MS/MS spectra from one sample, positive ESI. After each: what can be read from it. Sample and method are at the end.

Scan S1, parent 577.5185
95.085;318 C7H11+,
97.101;147 C7H13+,
109.101;225 C8H13+,
111.117;89 C8H15+,
121.101;146 C9H13+,
123.117;119 C9H15+,
135.117;148 C10H15+,
239.237;94 C16H31O+,
265.253;148 C18H33O+,
577.519;999 precursor
Interpretation: The ion is C37H69O4+. Class: Glycerolipids. Observed at 16.9 min.

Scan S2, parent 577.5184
95.085;331 C7H11+,
97.101;148 C7H13+,
109.101;243 C8H13+,
111.117;76 C8H15+,
121.101;114 C9H13+,
123.117;125 C9H15+,
135.117;124 C10H15+,
239.237;120 C16H31O+,
265.253;179 C18H33O+,
577.519;999 precursor
Interpretation: The ion is C37H69O4+. Class: Glycerolipids. Observed at 16.8 min.

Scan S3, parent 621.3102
215.143;81 C15H19O+,
223.052;115 C11H12O3P+,
271.206;139 C19H27O+,
279.114;156 C15H20O3P+,
335.177;92 C19H28O3P+,
377.091;62 C15H23O7P2+,
433.154;79 C19H31O7P2+,
453.123;131 C21H27O7P2+,
509.186;306 C25H35O7P2+,
621.310;999 precursor
Interpretation: Likely formula C33H50O7P2 ([M+H]+, ion C33H51O7P2+). Class: Benzene and substituted derivatives. Observed at 12.5 min.
Candidates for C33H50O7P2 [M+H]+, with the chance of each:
- CC(C)(C)c1ccc(OP2OCC3(CO2)COP(=O)(Oc2ccc(C(C)(C)C)cc2C(C)(C)C)OC3)c(C(C)(C)C)c1 (0.30)
- CC(C)(C)c1ccc(OP2(=O)OCC3(CO2)COP(=O)(c2ccc(C(C)(C)C)cc2C(C)(C)C)OC3)c(C(C)(C)C)c1 (in silico) (0.04)
- not listed (0.66)

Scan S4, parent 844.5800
184.073;884 C5H15NO4P+,
185.076;78,
252.270;96,
264.269;999 C18H34N+,
282.282;90,
502.498;144 C34H64NO+,
504.512;107 C34H66NO+,
520.508;112 C34H66NO2+,
661.478;190 C36H70O8P+,
785.475;162
Interpretation: Precursor ion composition C49H83NO8P+; no structure assigned. Observed at 14.1 min.

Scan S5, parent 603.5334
93.070;109 C7H9+,
95.085;648 C7H11+,
97.101;202 C7H13+,
109.101;412 C8H13+,
121.101;156 C9H13+,
123.117;273 C9H15+,
135.117;151 C10H15+,
137.132;137 C10H17+,
263.237;171 C18H31O+,
603.534;999 precursor
Interpretation: Likely formula C39H72O5 ([M+H-H2O]+, ion C39H71O4+). Observed at 17.4 min.

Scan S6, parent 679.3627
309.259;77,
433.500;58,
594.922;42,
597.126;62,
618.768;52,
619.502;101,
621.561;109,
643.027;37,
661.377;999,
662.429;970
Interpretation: Unassigned. Observed at 12.9 min.

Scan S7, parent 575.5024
95.085;415 C7H11+,
97.101;105 C7H13+,
109.101;292 C8H13+,
121.101;93 C9H13+,
123.117;204 C9H15+,
135.117;87 C10H15+,
137.132;104 C10H17+,
239.237;118 C16H31O+,
263.237;137 C18H31O+,
575.503;999 precursor
Interpretation: The ion is C37H67O4+. Class: Glycerolipids. Observed at 15.5 min.

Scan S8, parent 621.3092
215.143;216 C15H19O+,
223.052;339 C11H12O3P+,
271.206;374 C19H27O+,
279.115;463 C15H20O3P+,
335.177;241 C19H28O3P+,
433.154;231 C19H31O7P2+,
453.123;434 C21H27O7P2+,
509.186;999 C25H35O7P2+,
565.249;107 C29H43O7P2+ loss of C4H8,
621.310;960 precursor
Interpretation: Likely formula C33H50O7P2 ([M+H]+, ion C33H51O7P2+). Observed at 12.1 min.
Candidates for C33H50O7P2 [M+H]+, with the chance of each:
- CC(C)(C)c1ccc(OP2OCC3(CO2)COP(=O)(Oc2ccc(C(C)(C)C)cc2C(C)(C)C)OC3)c(C(C)(C)C)c1 (0.30)
- CC(C)(C)c1ccc(OP2(=O)OCC3(CO2)COP(=O)(c2ccc(C(C)(C)C)cc2C(C)(C)C)OC3)c(C(C)(C)C)c1 (in silico) (0.04)
- not listed (0.66)

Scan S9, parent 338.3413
95.085;100,
97.101;165 C7H13+,
109.101;99 C8H13+,
111.117;117 C8H15+,
114.091;117 C6H12NO+,
135.117;122 C10H15+,
149.132;114 C11H17+,
303.305;360 C22H39+ loss of H2O + NH3,
321.315;344 C22H41O+ loss of NH3,
338.342;999 precursor
Interpretation: FA 22:1 amide, C22H43NO, [M+H]+ (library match). Belongs to fatty acid amide. Observed at 13.9 min.

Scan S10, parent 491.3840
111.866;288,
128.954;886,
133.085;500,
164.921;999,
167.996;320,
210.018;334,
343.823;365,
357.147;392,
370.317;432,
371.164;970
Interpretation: Not annotated. Observed at 14.8 min.

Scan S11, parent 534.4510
250.299;59,
453.183;70,
474.303;140,
475.401;999 C30H53NO3+•,
476.454;87,
489.423;65,
516.446;545,
517.425;472 C33H57O4+ loss of NH3,
525.797;86,
528.675;94
Interpretation: The ion is C33H60NO4+. Observed at 15.2 min.

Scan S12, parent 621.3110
215.143;198 C15H19O+,
223.052;236 C11H12O3P+,
271.206;367 C19H27O+,
279.115;337 C15H20O3P+,
335.177;261 C19H28O3P+,
433.154;209 C19H31O7P2+,
453.123;284 C21H27O7P2+,
509.185;635 C25H35O7P2+,
565.245;93 C29H43O7P2+ loss of C4H8,
621.310;999 precursor
Interpretation: Likely formula C33H50O7P2 ([M+H]+, ion C33H51O7P2+). Class: Benzene and substituted derivatives. Observed at 12.7 min.
Candidates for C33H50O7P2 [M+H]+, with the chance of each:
- CC(C)(C)c1ccc(OP2OCC3(CO2)COP(=O)(Oc2ccc(C(C)(C)C)cc2C(C)(C)C)OC3)c(C(C)(C)C)c1 (0.30)
- CC(C)(C)c1ccc(OP2(=O)OCC3(CO2)COP(=O)(c2ccc(C(C)(C)C)cc2C(C)(C)C)OC3)c(C(C)(C)C)c1 (in silico) (0.04)
- not listed (0.66)

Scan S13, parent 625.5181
91.054;221 C7H7+,
95.085;402 C7H11+,
109.101;250 C8H13+,
119.085;291 C9H11+,
121.101;248 C9H13+,
133.101;260 C10H13+,
135.117;220 C10H15+,
203.179;242 C15H23+,
339.289;999 C21H39O3+,
625.518;549 precursor
Interpretation: Likely formula C41H70O5 ([M+H-H2O]+, ion C41H69O4+). Class: Glycerolipids. Observed at 15.5 min.

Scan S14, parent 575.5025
93.070;73 C7H9+,
95.085;427 C7H11+,
97.101;94 C7H13+,
109.101;288 C8H13+,
121.101;106 C9H13+,
123.117;220 C9H15+,
137.133;103 C10H17+,
239.237;125 C16H31O+,
263.237;162 C18H31O+,
575.504;999 precursor
Interpretation: The ion is C37H67O4+. Class: Glycerolipids. Observed at 15.4 min.

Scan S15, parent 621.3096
215.143;223 C15H19O+,
223.052;352 C11H12O3P+,
271.206;399 C19H27O+,
279.115;477 C15H20O3P+,
335.177;258 C19H28O3P+,
433.154;205 C19H31O7P2+,
453.123;478 C21H27O7P2+,
509.186;999 C25H35O7P2+,
565.249;121 C29H43O7P2+ loss of C4H8,
621.310;833 precursor
Interpretation: Likely formula C33H50O7P2 ([M+H]+, ion C33H51O7P2+). Observed at 12.3 min.
Candidates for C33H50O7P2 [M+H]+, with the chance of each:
- CC(C)(C)c1ccc(OP2OCC3(CO2)COP(=O)(Oc2ccc(C(C)(C)C)cc2C(C)(C)C)OC3)c(C(C)(C)C)c1 (0.30)
- CC(C)(C)c1ccc(OP2(=O)OCC3(CO2)COP(=O)(c2ccc(C(C)(C)C)cc2C(C)(C)C)OC3)c(C(C)(C)C)c1 (in silico) (0.04)
- not listed (0.66)

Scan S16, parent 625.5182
91.054;211 C7H7+,
95.085;398 C7H11+,
109.101;243 C8H13+,
119.085;266 C9H11+,
121.101;225 C9H13+,
133.101;204 C10H13+,
135.117;209 C10H15+,
203.180;230 C15H23+,
339.289;999 C21H39O3+,
625.519;424 precursor
Interpretation: Likely formula C41H70O5 ([M+H-H2O]+, ion C41H69O4+). Class: Glycerolipids. Observed at 15.7 min.

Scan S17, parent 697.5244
146.982;135 C2H5NaO4P+,
514.460;999,
638.453;456 C34H66NNaO6P+ loss of C3H9N,
697.526;36 precursor
Interpretation: Lipid SM 32:1;O2 (C37H75N2O6P, [M+Na]+); chains and positions are not fixed. Observed at 15.9 min.

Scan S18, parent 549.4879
95.085;318 C7H11+,
97.101;149 C7H13+,
109.101;212 C8H13+,
121.101;172 C9H13+,
123.117;158 C9H15+,
135.117;173 C10H15+,
137.132;101 C10H17+,
237.221;189 C16H29O+,
239.237;118 C16H31O+,
549.488;999 precursor
Interpretation: Likely formula C35H66O5 ([M+H-H2O]+, ion C35H65O4+). Class: Glycerolipids. Observed at 14.9 min.

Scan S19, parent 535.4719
95.085;293 C7H11+,
97.101;173 C7H13+,
109.101;308 C8H13+,
121.101;238 C9H13+,
123.117;136 C9H15+,
135.117;201 C10H15+,
191.179;119 C14H23+,
209.190;224 C14H25O+,
253.253;105 C17H33O+,
535.472;999 precursor
Interpretation: The ion is C34H63O4+. Class: Glycerolipids. Observed at 13.9 min.

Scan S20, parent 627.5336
91.054;173 C7H7+,
93.069;106 C7H9+,
95.085;297 C7H11+,
105.070;160 C8H9+,
109.101;183 C8H13+,
119.085;244 C9H11+,
133.101;199 C10H13+,
203.179;210 C15H23+,
341.305;999 C21H41O3+,
627.534;386 precursor
Interpretation: The ion is C41H71O4+. Class: Glycerolipids. Observed at 17.3 min.

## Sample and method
Acquired on: LTQ Velos ETD
Preparation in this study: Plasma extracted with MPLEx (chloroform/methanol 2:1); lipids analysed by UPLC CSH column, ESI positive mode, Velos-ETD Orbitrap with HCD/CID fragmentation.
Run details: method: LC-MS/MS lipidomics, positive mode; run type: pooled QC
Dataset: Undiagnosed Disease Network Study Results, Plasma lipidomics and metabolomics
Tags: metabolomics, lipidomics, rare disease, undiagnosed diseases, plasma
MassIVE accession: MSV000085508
